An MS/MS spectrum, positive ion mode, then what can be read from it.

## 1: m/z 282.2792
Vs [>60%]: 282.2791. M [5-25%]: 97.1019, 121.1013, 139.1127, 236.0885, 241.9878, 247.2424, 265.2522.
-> Composition C18H36NO+; not identified further. RT 0.7 min. Energy setting: 25.
Peaks:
282.2791 precursor
247.2424 C18H31+
139.1127 C9H15O+
121.1013 C9H13+
97.1019 C7H13+

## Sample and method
Species: Homo sapiens
Instrument: Thermo Q Exactive Orbitrap
Run details: a blank or control run
This injection: material: renal cancer cells; genotype: control shRNA (shNC); strain: RCC4; method: positive ion mode; extract: methanol-chloroform lipid extraction; medium: DMEM with 10% fetal bovine serum
Data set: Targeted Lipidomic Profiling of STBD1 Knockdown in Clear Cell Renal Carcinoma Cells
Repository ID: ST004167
